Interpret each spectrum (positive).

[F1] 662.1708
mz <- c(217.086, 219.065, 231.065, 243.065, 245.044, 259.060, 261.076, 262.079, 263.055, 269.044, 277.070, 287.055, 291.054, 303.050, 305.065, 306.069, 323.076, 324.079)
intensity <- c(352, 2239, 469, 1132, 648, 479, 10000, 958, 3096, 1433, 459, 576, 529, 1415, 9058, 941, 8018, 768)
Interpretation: Unknown. Observed at 212 s.

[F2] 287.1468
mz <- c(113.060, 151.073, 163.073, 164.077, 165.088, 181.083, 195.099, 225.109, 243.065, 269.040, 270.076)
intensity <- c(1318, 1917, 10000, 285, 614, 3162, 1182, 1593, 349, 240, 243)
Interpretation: Unassigned. Observed at 200 s.

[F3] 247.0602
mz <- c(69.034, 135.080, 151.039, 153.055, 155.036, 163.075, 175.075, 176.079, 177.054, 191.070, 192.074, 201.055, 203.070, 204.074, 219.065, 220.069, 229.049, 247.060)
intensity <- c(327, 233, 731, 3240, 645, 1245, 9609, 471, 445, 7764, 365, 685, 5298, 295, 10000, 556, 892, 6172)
assignment <- c(NA, NA, "C8H7O3+ (C5H4O2 lost)", NA, NA, "C10H11O2+ (C3O3 lost)", "C11H11O2+ (C2O3 lost)", NA, "C10H9O3+ (C3H2O2 lost)", "C11H11O3+ (C2O2 lost)", NA, "C12H9O3+ (CH2O2 lost)", "C12H11O3+ (CO2 lost)", NA, "C12H11O4+ (CO lost)", NA, "C13H9O4+ (H2O lost)", "C13H11O5+ (precursor)")
Interpretation: The ion is C13H11O5+. Estimated probability 1.00. Observed at 219 s.

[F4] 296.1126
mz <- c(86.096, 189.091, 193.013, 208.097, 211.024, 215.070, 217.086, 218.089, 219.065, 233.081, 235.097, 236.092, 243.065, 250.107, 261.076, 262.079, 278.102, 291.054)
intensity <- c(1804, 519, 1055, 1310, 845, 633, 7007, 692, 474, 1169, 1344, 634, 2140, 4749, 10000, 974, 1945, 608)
assignment <- c(NA, "C12H13O2+", "C9H5O5+", "C11H14NO3+ (C3H4O3 lost)", "C9H7O6+ (C5H11N lost)", "C13H11O3+ (CH7NO3 lost)", "C13H13O3+ (CH5NO3 lost)", NA, "C12H11O4+ (C2H7NO2 lost)", "C13H13O4+ (CH5NO2 lost)", "C13H15O4+ (CH3NO2 lost)", "C12H14NO4+ (C2H4O2 lost)", "C14H11O4+ (2 H2O + NH3 lost)", "C13H16NO4+ (CH2O2 lost)", "C14H13O5+ (H2O + NH3 lost)", NA, "C14H16NO5+ (H2O lost)", NA)
Interpretation: The ion is C14H18NO6+. Estimated probability 1.00. Observed at 209 s.

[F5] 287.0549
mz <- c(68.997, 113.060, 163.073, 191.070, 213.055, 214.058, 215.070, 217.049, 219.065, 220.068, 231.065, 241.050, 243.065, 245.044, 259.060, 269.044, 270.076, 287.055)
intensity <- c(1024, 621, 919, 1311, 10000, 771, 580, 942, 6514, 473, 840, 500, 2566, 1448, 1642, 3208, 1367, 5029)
assignment <- c("C3HO2+", NA, NA, NA, "C13H9O3+ (C2H2O3 lost)", NA, "C13H11O3+ (C2O3 lost)", "C12H9O4+ (C3H2O2 lost)", NA, NA, "C13H11O4+ (C2O2 lost)", "C14H9O4+ (CH2O2 lost)", "C14H11O4+ (CO2 lost)", "C13H9O5+ (C2H2O lost)", "C14H11O5+ (CO lost)", "C15H9O5+ (H2O lost)", NA, "C15H11O6+ (precursor)")
Interpretation: The ion is C15H11O6+. Estimated probability 1.00. Observed at 212 s.

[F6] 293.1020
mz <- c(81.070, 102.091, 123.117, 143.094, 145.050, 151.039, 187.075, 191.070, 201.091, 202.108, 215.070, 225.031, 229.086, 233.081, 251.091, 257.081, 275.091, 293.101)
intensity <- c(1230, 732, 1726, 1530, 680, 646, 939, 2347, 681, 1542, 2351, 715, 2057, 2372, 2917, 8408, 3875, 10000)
assignment <- c("C6H9+", NA, NA, NA, "C6H9O4+", "C8H7O3+", "C12H11O2+", "C11H11O3+", "C13H13O2+ (C2H4O4 lost)", NA, "C13H11O3+ (C2H6O3 lost)", NA, "C14H13O3+ (CH2O2 + H2O lost)", "C13H13O4+ (C2H4O2 lost)", "C13H15O5+ (C2H2O lost)", "C15H13O4+ (2 H2O lost)", "C15H15O5+ (H2O lost)", "C15H17O6+ (precursor)")
Interpretation: Ion C15H17O6+, likely [M+H]+ of C15H16O6; structure open. Estimated probability 0.96. Observed at 207 s.

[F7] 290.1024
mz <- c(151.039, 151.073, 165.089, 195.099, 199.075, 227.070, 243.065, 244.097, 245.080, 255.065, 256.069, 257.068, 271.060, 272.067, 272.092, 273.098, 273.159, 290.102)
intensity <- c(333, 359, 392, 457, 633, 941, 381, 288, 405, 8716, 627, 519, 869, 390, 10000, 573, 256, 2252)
assignment <- c(NA, NA, NA, NA, "C13H11O2+ (C2H5NO3 lost)", "C14H11O3+ (CH5NO2 lost)", NA, NA, "C14H13O4+ (CH3NO lost)", "C15H11O4+ (H2O + NH3 lost)", NA, NA, NA, NA, "C15H14NO4+ (H2O lost)", NA, NA, "C15H16NO5+ (precursor)")
Interpretation: The ion is C15H16NO5+. Estimated probability 1.00. Observed at 201 s.

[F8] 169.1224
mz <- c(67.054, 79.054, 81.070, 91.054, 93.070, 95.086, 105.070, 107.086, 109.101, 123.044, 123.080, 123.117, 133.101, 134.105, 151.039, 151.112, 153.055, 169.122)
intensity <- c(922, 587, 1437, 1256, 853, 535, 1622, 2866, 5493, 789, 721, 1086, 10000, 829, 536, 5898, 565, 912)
assignment <- c("C5H7+", "C6H7+ (C4H10O2 lost)", "C6H9+ (C4H8O2 lost)", "C7H7+ (C3H10O2 lost)", "C7H9+ (C3H8O2 lost)", "C7H11+ (C3H6O2 lost)", "C8H9+ (C2H8O2 lost)", "C8H11+ (C2H6O2 lost)", "C8H13+ (C2H4O2 lost)", NA, "C8H11O+ (C2H6O lost)", "C9H15+ (CH2O2 lost)", "C10H13+ (2 H2O lost)", NA, NA, "C10H15O+ (H2O lost)", NA, "C10H17O2+ (precursor)")
Interpretation: The ion is C10H17O2+. Likely class: Lactones. Estimated probability 1.00. Observed at 218 s.

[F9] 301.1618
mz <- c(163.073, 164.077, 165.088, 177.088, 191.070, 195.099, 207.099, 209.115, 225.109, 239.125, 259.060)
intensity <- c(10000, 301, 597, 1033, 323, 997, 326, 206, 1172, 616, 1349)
assignment <- c("C6H7N6+", NA, "C6H9N6+", NA, NA, "C7H11N6O+", NA, NA, "C8H13N6O2+ (C3H8O2 lost)", "C9H15N6O2+ (C2H6O2 lost)", NA)
Interpretation: Ion C11H21N6O4+, likely [M+H]+ of C11H20N6O4; structure open. Estimated probability 0.94. Observed at 197 s.
Possible structures (probability): COCNc1nc(N(CO)COC)nc(N(CO)COC)n1 as [M+H-H2O]+, p=0.18; COCNc1nc(NC(C)=O)nc(N(COC)COC)n1 as [M+H]+, p=0.07; COCN(CO)c1nc(NCO)nc(N(COC)COC)n1 as [M+H-H2O]+, p=0.06; COCNc1nc(N(C)COC)nc(N(C=O)COC)n1 as [M+H]+, p=0.04; other, p=0.65

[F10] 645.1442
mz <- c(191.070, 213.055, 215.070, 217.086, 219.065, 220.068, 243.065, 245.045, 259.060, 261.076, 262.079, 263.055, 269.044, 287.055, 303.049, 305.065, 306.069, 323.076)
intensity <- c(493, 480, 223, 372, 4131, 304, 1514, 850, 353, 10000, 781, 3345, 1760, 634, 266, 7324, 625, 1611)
assignment <- c("C11H11O3+", "C13H9O3+", NA, NA, "C12H11O4+", NA, "C14H11O4+", "C13H9O5+", NA, "C14H13O5+", NA, "C13H11O6+", "C15H9O5+", "C15H11O6+", NA, "C15H13O7+", NA, "C15H15O8+")
Interpretation: The ion is C30H29O16+. Estimated probability 0.94. Observed at 212 s.

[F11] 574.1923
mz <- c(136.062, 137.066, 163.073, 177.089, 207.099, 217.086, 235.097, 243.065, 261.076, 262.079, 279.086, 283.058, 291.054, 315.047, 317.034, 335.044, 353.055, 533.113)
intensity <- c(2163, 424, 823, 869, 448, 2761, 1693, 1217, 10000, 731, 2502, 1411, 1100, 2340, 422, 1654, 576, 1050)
assignment <- c(NA, NA, NA, NA, NA, "C13H13O3+", "C13H15O4+", "C14H11O4+", "C14H13O5+", NA, "C14H15O6+", NA, NA, NA, NA, NA, NA, NA)
Interpretation: The ion is C28H32NO12+. This ion alone may not settle the call. Estimated probability 0.95. Observed at 211 s.

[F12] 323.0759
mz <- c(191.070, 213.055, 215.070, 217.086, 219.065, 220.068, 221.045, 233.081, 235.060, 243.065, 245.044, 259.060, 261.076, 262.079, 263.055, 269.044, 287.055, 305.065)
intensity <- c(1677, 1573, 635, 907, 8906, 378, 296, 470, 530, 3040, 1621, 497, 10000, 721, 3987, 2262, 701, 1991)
assignment <- c("C11H11O3+", "C13H9O3+", "C13H11O3+", "C13H13O3+", "C12H11O4+", NA, NA, "C13H13O4+ (C2H2O4 lost)", "C12H11O5+ (C3H4O3 lost)", "C14H11O4+ (CH4O4 lost)", "C13H9O5+ (C2H6O3 lost)", "C14H11O5+ (CH2O2 + H2O lost)", "C14H13O5+ (CH2O3 lost)", NA, "C13H11O6+ (C2H4O2 lost)", "C15H9O5+ (3 H2O lost)", "C15H11O6+ (2 H2O lost)", "C15H13O7+ (H2O lost)")
Interpretation: The ion is C15H15O8+. Estimated probability 1.00. Observed at 212 s.

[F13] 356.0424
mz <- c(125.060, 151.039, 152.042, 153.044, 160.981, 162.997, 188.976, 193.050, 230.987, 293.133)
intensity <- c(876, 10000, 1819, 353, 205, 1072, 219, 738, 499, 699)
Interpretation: Not annotated. Observed at 206 s.

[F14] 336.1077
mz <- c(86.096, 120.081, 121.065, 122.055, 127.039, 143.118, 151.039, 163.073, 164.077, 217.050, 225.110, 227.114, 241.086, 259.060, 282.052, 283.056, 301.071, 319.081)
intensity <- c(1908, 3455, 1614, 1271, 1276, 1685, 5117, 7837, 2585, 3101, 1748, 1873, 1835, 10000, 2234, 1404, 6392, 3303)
assignment <- c(NA, NA, "C8H9O+", NA, "C6H7O3+", NA, "C8H7O3+", NA, NA, "C12H9O4+", NA, NA, "C15H13O3+ (CH5NO4 lost)", "C14H11O5+ (C2H7NO2 lost)", "C16H10O5+•", NA, "C16H13O6+ (H2O + NH3 lost)", "C16H15O7+ (NH3 lost)")
Interpretation: The ion is C16H18NO7+. Estimated probability 0.97. Observed at 198 s.

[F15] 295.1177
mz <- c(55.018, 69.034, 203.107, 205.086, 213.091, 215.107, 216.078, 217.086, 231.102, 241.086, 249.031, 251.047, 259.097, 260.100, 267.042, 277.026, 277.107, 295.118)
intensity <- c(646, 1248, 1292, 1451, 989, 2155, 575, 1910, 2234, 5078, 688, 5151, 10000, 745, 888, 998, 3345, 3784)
assignment <- c("C3H3O+", "C4H5O+", "C13H15O2+ (C2H4O4 lost)", "C12H13O3+ (C3H6O3 lost)", "C14H13O2+ (CH6O4 lost)", "C14H15O2+ (CH4O4 lost)", NA, "C13H13O3+ (C2H6O3 lost)", "C14H15O3+ (CH2O2 + H2O lost)", "C15H13O3+ (3 H2O lost)", NA, NA, "C15H15O4+ (2 H2O lost)", NA, NA, NA, "C15H17O5+ (H2O lost)", "C15H19O6+ (precursor)")
Interpretation: Ion C15H19O6+, likely [M+H]+ of C15H18O6; structure open. Estimated probability 0.95. Observed at 219 s.
Possible structures for C15H18O6 [M+H]+ (probability): COc1cc(O)c2c(c1)C1CC(O)C(O)CC1(C)OC2=O, p=0.29; Scytalol A, COc1cc(O)c2c(c1)C(O)C1CC(C)(O)OCC1C2=O, p=0.03; other, p=0.68

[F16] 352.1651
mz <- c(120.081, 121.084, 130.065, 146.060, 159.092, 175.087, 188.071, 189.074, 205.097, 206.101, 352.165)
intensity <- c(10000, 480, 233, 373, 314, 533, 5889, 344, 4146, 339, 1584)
assignment <- c("C8H10N+ phenylalanine immonium", NA, "C9H8N+ indolylmethyl (quinolinium)", "C9H8NO+", "C10H11N2+ tryptophan immonium", "C10H11N2O+", "C11H10NO2+ from *C(Cc1c[nH]c2ccccc12)C(=O)O", NA, "C11H13N2O2+ from *NC(Cc1c[nH]c2ccccc12)C(=O)O", NA, "C20H22N3O3+ (precursor)")
Interpretation: Level 2: H-phe-trp-oh | C20H21N3O3 | [M+H]+ | NC(Cc1ccccc1)C(=O)NC(Cc1c[nH]c2ccccc12)C(=O)O. Compound class: Organic acids and derivatives > Carboxylic acids and derivatives. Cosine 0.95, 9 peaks. Observed at 200 s.

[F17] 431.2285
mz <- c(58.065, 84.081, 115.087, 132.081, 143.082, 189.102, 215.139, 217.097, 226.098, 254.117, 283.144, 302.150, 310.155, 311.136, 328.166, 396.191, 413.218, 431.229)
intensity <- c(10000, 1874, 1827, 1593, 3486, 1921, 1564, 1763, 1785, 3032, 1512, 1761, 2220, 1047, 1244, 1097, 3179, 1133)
assignment <- c("C3H8N+", "C5H10N+", "C5H11N2O+", "C9H10N+", "C6H11N2O2+", "C11H13N2O+", "C10H19N2O3+", "C12H13N2O2+", "C13H12N3O+", "C16H16NO2+", "C17H19N2O2+", "C16H20N3O3+", "C18H20N3O2+", "C13H19N4O5+", "C18H22N3O3+", "C22H26N3O4+ (H2O + NH3 lost)", "C22H29N4O4+ (H2O lost)", "C22H31N4O5+ (precursor)")
Interpretation: Ion C22H31N4O5+, likely [M+H]+ of C22H30N4O5; structure open. Estimated probability 0.93. Observed at 213 s.
Possible structures for C22H30N4O5 [M+H]+ (probability): CC1C(=O)NC(CC(C)(C)O)C(=O)N(C)C(=Cc2ccccc2)C(=O)NCC(=O)N1C (in silico), p=0.13; other, p=0.87

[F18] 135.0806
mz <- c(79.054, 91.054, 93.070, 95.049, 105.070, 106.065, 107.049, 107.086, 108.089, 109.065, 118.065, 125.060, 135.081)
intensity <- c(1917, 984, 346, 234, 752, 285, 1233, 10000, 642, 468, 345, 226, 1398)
assignment <- c("C6H7+ (C3H4O lost)", "C7H7+ (C2H4O lost)", NA, NA, "C8H9+ (CH2O lost)", NA, "C7H7O+ (C2H4 lost)", "C8H11+ (CO lost)", NA, "C7H9O+ (C2H2 lost)", NA, NA, "C9H11O+ (precursor)")
Interpretation: The ion is C9H11O+. Estimated probability 1.00. Observed at 199 s.

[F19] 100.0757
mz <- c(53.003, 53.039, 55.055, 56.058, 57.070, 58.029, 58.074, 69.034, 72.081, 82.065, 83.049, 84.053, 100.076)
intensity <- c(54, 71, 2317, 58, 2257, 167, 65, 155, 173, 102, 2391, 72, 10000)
assignment <- c(NA, NA, "C4H7+ (CH3NO lost)", NA, "C4H9+ (HNCO lost)", "C2H4NO+ (C3H6 lost)", NA, "C4H5O+ (CH5N lost)", "C4H10N+ (CO lost)", "C5H8N+ (H2O lost)", "C5H7O+ (NH3 lost)", NA, "C5H10NO+ (precursor)")
Interpretation: The ion is C5H10NO+. Estimated probability 1.00. Observed at 211 s.

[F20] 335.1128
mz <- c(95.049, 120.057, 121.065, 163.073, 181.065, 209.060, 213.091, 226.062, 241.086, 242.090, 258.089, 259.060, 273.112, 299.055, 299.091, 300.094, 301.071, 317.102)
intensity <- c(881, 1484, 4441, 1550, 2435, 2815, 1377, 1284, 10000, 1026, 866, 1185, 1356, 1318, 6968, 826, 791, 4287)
assignment <- c("C6H7O+", "C8H8O+•", "C8H9O+", NA, "C13H9O+", "C14H9O2+", "C14H13O2+", "C14H10O3+•", "C15H13O3+ (C2H6O4 lost)", NA, NA, "C14H11O5+ (C3H8O2 lost)", "C16H17O4+ (CH2O3 lost)", NA, "C17H15O5+ (2 H2O lost)", NA, "C16H13O6+ (CH6O lost)", "C17H17O6+ (H2O lost)")
Interpretation: Ion C17H19O7+, likely [M+H]+ of C17H18O7; structure open. Estimated probability 0.95. Observed at 195 s.

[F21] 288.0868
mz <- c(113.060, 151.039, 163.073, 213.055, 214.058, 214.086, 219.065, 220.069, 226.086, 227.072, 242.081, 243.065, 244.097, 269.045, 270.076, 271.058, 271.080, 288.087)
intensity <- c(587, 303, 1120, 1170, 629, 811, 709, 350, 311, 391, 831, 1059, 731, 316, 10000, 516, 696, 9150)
assignment <- c("C6H9O2+", NA, NA, "C13H9O3+ (C2H5NO2 lost)", NA, "C13H12NO2+ (C2H2O3 lost)", "C12H11O4+ (C3H3NO lost)", NA, NA, NA, "C14H12NO3+ (CH2O2 lost)", "C14H11O4+ (CH3NO lost)", "C14H14NO3+ (CO2 lost)", NA, "C15H12NO4+ (H2O lost)", NA, NA, "C15H14NO5+ (precursor)")
Interpretation: Ion C15H14NO5+, likely [M+H]+ of C15H13NO5; structure open. Estimated probability 0.82. Observed at 210 s.

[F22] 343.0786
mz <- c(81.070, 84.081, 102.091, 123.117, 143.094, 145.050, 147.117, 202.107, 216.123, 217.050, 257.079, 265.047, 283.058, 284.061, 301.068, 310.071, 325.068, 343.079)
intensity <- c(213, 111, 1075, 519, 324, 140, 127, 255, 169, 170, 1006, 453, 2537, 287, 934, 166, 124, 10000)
assignment <- c("C6H9+", NA, NA, NA, NA, "C6H9O4+", NA, NA, NA, "C12H9O4+", "C13H14NaO4+ (C3H2O3 lost)", "C14H10NaO4+ (C2H6O3 lost)", "C14H12NaO5+ (C2H4O2 lost)", NA, "C14H14NaO6+ (C2H2O lost)", NA, "C16H14NaO6+ (H2O lost)", "C16H16NaO7+ (precursor)")
Interpretation: Ion C16H16NaO7+, likely [M+Na]+ of C16H16O7; structure open. Estimated probability 0.90. Observed at 205 s.

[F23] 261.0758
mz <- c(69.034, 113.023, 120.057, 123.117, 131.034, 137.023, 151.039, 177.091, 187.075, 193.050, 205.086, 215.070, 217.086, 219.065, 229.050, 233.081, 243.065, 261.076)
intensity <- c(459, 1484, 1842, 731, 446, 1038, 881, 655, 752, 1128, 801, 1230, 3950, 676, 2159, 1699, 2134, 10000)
assignment <- c("C4H5O+", "C5H5O3+", "C8H8O+•", NA, "C5H7O4+", "C7H5O3+", "C8H7O3+", "C11H13O2+ (C3O3 lost)", "C12H11O2+ (C2H2O3 lost)", "C10H9O4+ (C4H4O lost)", "C12H13O3+ (C2O2 lost)", "C13H11O3+ (CH2O2 lost)", "C13H13O3+ (CO2 lost)", "C12H11O4+ (C2H2O lost)", "C13H9O4+ (CH4O lost)", "C13H13O4+ (CO lost)", "C14H11O4+ (H2O lost)", "C14H13O5+ (precursor)")
Interpretation: The ion is C14H13O5+. Estimated probability 1.00. Observed at 203 s.

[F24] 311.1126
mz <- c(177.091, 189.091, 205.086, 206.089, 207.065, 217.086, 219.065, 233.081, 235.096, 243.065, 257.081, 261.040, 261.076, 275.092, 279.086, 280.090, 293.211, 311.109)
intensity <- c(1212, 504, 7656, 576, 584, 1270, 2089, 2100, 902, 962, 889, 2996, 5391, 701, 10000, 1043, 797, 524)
assignment <- c("C11H13O2+", "C12H13O2+", "C12H13O3+", NA, "C11H11O4+", "C13H13O3+ (C2H6O4 lost)", "C12H11O4+ (C3H8O3 lost)", "C13H13O4+ (C2H6O3 lost)", "C13H15O4+ (C2H4O3 lost)", "C14H11O4+ (CH8O3 lost)", "C15H13O4+ (3 H2O lost)", NA, "C14H13O5+ (CH6O2 lost)", "C15H15O5+ (2 H2O lost)", "C14H15O6+ (CH4O lost)", NA, NA, "C15H19O7+ (precursor)")
Interpretation: The ion is C15H19O7+. Estimated probability 1.00. Observed at 216 s.

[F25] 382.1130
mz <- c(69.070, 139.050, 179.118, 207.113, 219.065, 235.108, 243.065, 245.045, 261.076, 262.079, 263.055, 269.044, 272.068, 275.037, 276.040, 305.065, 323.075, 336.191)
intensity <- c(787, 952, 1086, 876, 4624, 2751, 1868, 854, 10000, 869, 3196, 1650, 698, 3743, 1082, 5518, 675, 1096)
assignment <- c("C5H9+", NA, NA, NA, "C12H11O4+", NA, "C14H11O4+", "C13H9O5+", "C14H13O5+", NA, "C13H11O6+", "C15H9O5+", NA, NA, NA, "C15H13O7+ (C2H7NO2 lost)", "C15H15O8+ (C2H5NO lost)", NA)
Interpretation: Ion C17H20NO9+, likely [M+NH4]+ of C17H16O9; structure open. Estimated probability 0.93. Observed at 213 s.

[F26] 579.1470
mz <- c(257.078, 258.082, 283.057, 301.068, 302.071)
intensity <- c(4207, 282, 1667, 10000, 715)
assignment <- c("C13H14NaO4+", NA, "C14H12NaO5+", "C14H14NaO6+", NA)
Interpretation: The ion is C28H28NaO12+. Estimated probability 0.97. Observed at 209 s.

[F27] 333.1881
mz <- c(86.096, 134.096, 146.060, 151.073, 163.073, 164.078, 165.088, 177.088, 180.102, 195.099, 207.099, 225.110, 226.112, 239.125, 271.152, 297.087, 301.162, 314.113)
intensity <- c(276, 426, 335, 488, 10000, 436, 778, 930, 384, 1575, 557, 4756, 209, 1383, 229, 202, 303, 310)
assignment <- c(NA, "C9H12N+", NA, NA, "C6H7N6+", NA, "C6H9N6+", "C7H9N6+", NA, NA, NA, NA, NA, "C9H15N6O2+ (C3H10O3 lost)", NA, NA, NA, NA)
Interpretation: Ion C12H25N6O5+, likely [M+H]+ of C12H24N6O5; structure open. Estimated probability 0.96. Observed at 207 s.
Possible structures for C12H24N6O5 [M+H]+ (probability): COCN(COC)c1nc(NCO)nc(N(COC)COC)n1, p=0.47; COCNc1nc(N(CO)COC)nc(N(COC)COC)n1, p=0.30; other, p=0.23

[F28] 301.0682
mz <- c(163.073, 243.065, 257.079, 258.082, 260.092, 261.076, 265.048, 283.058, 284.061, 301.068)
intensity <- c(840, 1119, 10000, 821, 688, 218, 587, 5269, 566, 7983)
assignment <- c(NA, "C14H11O4+ (H3NaO2 lost)", "C13H14NaO4+ (CO2 lost)", NA, NA, NA, NA, "C14H12NaO5+ (H2O lost)", NA, "C14H14NaO6+ (precursor)")
Interpretation: Ion C14H14NaO6+, likely [M+Na]+ of C14H14O6; structure open. Estimated probability 0.97. Observed at 208 s.
Possible structures for C14H14O6 [M+Na]+ (probability): Alternarienonic acid, COc1cc(O)c(C(=O)O)c(C2=C(C)CC(O)C2=O)c1, p=0.12; COc1cc(O)c2c(c1)C(C(=O)O)=C(C)CC(O)C2=O, p=0.03; other, p=0.85

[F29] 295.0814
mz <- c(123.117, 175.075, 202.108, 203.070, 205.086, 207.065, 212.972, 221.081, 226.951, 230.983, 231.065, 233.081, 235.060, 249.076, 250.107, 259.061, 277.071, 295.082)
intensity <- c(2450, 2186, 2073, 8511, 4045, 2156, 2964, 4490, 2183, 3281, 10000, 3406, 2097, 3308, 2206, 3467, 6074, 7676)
assignment <- c(NA, "C11H11O2+", NA, "C12H11O3+ (C2H4O4 lost)", "C12H13O3+ (C2H2O4 lost)", "C11H11O4+ (C3H4O3 lost)", NA, "C12H13O4+ (C2H2O3 lost)", NA, NA, "C13H11O4+ (CH2O2 + H2O lost)", "C13H13O4+ (CH2O3 lost)", "C12H11O5+ (C2H4O2 lost)", "C13H13O5+ (CH2O2 lost)", NA, "C14H11O5+ (2 H2O lost)", "C14H13O6+ (H2O lost)", "C14H15O7+ (precursor)")
Interpretation: The ion is C14H15O7+. Estimated probability 1.00. Observed at 204 s.

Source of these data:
Species: Alternaria
Mass spectrometer: Q Exactive
Time: 3 weeks
Extract: ethyl acetate
Method: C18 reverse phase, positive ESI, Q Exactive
Material: fungal culture extract
Dataset: Chemical and Genetic Fungal Diversity
